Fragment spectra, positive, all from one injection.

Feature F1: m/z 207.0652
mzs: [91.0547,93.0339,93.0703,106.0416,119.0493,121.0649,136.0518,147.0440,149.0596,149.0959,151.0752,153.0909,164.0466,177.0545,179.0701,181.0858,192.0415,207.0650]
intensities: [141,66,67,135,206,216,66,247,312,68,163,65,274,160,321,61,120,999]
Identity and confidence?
Fragments: 179.0701 C10H11O3+, 149.0596 C9H9O2+. Ion formula C11H11O4+; adduct and structure open. (p = 1.00). RT = 229 s.
Structure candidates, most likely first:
  4-(hydroxymethyl)-5,7-dimethoxy-3H-2-benzofuran-1-one, COc1cc(OC)c2c(c1CO)COC2=O as [M+H-H2O]+: 0.07
  5,7-dimethoxy-1-benzofuran-2-carbaldehyde, COc1cc(OC)c2oc(C=O)cc2c1 as [M+H]+: 0.04
  none of these: 0.89

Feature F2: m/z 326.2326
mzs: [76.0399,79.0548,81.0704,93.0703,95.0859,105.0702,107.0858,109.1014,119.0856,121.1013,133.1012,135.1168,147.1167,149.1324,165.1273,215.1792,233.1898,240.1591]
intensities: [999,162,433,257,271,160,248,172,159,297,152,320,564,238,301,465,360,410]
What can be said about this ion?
Peaks explained: 215.1792 C16H23+, 147.1167 C11H15+, 76.0399 C2H6NO2+. Ion formula C18H32NO4+; adduct and structure open. Likely class: Carboxylic acids and derivatives. (p = 0.99). RT = 203 s

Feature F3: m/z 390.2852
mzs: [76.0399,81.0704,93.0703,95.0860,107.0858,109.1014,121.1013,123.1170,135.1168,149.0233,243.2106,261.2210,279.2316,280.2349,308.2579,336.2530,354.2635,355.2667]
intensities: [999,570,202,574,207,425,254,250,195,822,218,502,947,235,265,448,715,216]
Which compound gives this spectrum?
Fragments: 279.2316 C18H31O2+, 149.0233 C8H5O3+, 76.0399 C2H6NO2+. Likely formula C20H39NO6 ([M+H]+, ion C20H40NO6+). Likely class: Carboxylic acids and derivatives. (p = 0.96). RT = 211 s.
Structure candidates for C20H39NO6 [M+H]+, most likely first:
  O=C(O)CNC(=O)CCCCCCCC(O)C(O)CCCCCCCCO (in silico): 0.12
  none of these: 0.88

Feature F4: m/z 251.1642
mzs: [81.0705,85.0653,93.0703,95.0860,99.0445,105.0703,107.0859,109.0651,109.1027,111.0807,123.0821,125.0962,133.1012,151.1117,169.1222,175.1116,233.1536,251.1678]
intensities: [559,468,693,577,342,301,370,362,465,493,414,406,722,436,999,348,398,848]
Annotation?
Unassigned. RT = 228 s

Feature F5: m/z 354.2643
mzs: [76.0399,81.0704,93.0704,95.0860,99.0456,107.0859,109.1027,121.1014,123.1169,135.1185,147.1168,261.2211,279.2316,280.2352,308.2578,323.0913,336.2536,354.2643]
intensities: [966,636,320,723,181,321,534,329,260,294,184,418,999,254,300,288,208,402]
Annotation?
Peaks explained: 279.2316 C18H31O2+, 95.0860 C7H11+, 76.0399 C2H6NO2+. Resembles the [M+H]+ spectrum of FA 18:2 amide of glycine (m/z 338.2690); the precursor differs by +O. Likely C20H35NO4, observed as [M+H]+. Treat the relationship as a lead only. May be an in-source fragment of F3. RT = 212 s

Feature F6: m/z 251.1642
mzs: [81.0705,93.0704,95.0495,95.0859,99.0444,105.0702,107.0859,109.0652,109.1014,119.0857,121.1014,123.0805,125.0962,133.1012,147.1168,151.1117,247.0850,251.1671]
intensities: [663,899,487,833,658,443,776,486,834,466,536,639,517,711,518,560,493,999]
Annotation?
No annotation. RT = 209 s

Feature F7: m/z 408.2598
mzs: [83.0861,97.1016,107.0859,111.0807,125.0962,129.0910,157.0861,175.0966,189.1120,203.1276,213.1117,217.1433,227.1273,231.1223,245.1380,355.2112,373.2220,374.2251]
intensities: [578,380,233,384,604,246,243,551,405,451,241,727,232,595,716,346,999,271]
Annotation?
Fragments: 373.2220 C19H33O7+, 245.1380 C12H21O5+, 231.1223 C11H19O5+, 217.1433 C11H21O4+, 175.0966 C8H15O4+, 83.0861 C6H11+. Likely formula C19H34O8 ([M+NH4]+, ion C19H38NO8+). (p = 0.98). RT = 214 s

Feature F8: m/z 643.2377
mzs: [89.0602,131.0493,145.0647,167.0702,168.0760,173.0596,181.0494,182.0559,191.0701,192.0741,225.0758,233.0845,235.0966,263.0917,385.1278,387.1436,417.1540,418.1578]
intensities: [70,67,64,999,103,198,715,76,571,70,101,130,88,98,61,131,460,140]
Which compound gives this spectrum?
Main product ions: 417.1540 C22H25O8+, 387.1436 C21H23O7+, 191.0701 C11H11O3+, 181.0494 C9H9O4+, 173.0596 C11H9O2+, 167.0702 C9H11O3+. Likely formula C33H38O13 ([M+H]+, ion C33H39O13+). Likely class: Furanoid lignans. (p = 0.90). RT = 221 s

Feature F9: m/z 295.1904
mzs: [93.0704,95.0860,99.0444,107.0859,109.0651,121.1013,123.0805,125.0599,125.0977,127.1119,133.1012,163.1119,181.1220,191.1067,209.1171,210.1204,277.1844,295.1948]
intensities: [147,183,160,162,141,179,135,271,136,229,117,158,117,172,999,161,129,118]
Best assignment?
Fragments: 209.1171 C12H17O3+, 127.1119 C8H15O+, 125.0599 C7H9O2+. Ion formula C17H27O4+; adduct and structure open. (p = 1.00). RT = 211 s

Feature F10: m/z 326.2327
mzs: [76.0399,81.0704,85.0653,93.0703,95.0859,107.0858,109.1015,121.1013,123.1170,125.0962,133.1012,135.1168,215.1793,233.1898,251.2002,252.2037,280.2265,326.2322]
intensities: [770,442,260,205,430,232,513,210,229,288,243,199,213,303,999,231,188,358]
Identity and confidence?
Main product ions: 251.2002 C16H27O2+, 109.1015 C8H13+, 81.0704 C6H9+, 76.0399 C2H6NO2+. Ion formula C18H32NO4+; adduct and structure open. Likely class: Carboxylic acids and derivatives. (p = 0.99). RT = 227 s

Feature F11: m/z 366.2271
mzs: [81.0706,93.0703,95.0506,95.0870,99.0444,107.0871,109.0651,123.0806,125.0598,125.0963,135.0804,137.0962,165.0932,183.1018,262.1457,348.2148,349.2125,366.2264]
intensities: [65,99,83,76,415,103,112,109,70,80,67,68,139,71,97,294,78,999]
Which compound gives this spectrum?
Ion formula C20H32NO5+; adduct and structure open. Another ion of the same compound would help confirm this. (p = 0.91). RT = 205 s

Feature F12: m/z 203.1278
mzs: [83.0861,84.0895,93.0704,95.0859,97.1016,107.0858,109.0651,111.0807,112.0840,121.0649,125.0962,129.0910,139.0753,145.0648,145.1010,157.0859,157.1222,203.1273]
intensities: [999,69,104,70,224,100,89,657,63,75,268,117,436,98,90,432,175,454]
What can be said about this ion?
Fragment formulas: 157.1222 C9H17O2+, 157.0859 C8H13O3+, 139.0753 C8H11O2+, 111.0807 C7H11O+, 97.1016 C7H13+, 83.0861 C6H11+. Ion formula C10H19O4+; adduct and structure open. (p = 1.00). RT = 215 s

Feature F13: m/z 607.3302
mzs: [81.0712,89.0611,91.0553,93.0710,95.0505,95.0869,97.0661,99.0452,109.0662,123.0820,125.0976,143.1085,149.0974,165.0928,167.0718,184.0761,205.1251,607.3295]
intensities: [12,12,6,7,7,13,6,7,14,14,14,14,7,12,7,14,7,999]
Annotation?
Unknown. RT = 210 s

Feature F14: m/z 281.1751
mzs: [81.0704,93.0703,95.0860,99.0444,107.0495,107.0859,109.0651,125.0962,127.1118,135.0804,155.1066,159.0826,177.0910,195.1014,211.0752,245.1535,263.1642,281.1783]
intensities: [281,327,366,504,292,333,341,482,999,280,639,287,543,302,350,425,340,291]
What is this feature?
Ion formula C16H25O4+; adduct and structure open. (p = 1.00). RT = 208 s

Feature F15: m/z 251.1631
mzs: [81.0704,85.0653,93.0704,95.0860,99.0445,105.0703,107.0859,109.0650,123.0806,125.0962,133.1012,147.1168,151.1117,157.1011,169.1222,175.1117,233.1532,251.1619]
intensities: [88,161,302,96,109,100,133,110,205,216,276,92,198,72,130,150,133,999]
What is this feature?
No confident match or formula. RT = 215 s

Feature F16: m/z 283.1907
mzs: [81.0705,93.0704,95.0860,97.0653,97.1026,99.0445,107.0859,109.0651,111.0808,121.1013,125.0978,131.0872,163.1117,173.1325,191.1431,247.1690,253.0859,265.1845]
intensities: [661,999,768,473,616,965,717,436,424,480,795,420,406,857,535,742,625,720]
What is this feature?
Assigned ions: 99.0445 C5H7O2+, 93.0704 C7H9+. Ion formula C16H27O4+; adduct and structure open. (p = 0.90). RT = 219 s

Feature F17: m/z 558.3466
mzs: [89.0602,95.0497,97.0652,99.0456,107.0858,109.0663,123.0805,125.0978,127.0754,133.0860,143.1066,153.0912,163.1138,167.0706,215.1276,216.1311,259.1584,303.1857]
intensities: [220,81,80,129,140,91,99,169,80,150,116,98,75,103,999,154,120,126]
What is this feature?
Assigned ions: 215.1276 C11H19O4+, 133.0860 C6H13O3+, 89.0602 C4H9O2+. Likely formula C25H48O12 ([M+NH4]+, ion C25H52NO12+). (p = 0.91). RT = 209 s.
Structure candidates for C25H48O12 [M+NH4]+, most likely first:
  O=C(O)CCCCCCCC(=O)OCCOCCOCCOCCOCCOCCOCCOCCO (in silico): 0.09
  O=C(CCCCCCCC(=O)OCCOCCOCCOCCO)OCCOCCOCCOCCO (in silico): 0.04
  none of these: 0.87

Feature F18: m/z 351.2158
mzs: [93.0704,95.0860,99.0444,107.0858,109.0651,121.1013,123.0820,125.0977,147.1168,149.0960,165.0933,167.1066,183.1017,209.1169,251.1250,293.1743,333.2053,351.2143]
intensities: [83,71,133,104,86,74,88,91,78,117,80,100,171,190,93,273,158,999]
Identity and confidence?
Unassigned. RT = 212 s

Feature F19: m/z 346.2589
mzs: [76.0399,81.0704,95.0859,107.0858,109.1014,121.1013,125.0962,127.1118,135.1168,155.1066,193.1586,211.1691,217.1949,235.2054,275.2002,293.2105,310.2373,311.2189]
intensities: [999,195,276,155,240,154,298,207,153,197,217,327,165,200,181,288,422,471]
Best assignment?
Main product ions: 310.2373 C18H32NO3+, 293.2105 C18H29O3+, 211.1691 C13H23O2+, 76.0399 C2H6NO2+. Likely formula C18H35NO5 ([M+H]+, ion C18H36NO5+). (p = 0.95). RT = 207 s

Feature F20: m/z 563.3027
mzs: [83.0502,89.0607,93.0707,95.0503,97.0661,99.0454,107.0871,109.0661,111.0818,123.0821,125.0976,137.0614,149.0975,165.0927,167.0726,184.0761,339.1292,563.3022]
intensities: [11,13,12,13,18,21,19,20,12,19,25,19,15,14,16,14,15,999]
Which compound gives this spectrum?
Unassigned. RT = 208 s

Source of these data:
Organism or sample type: Homo sapiens
MS platform: Q Exactive
Preparation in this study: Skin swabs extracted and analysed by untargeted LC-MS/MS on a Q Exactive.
Material: skin swab
Study: MS Person Group 2
Tags: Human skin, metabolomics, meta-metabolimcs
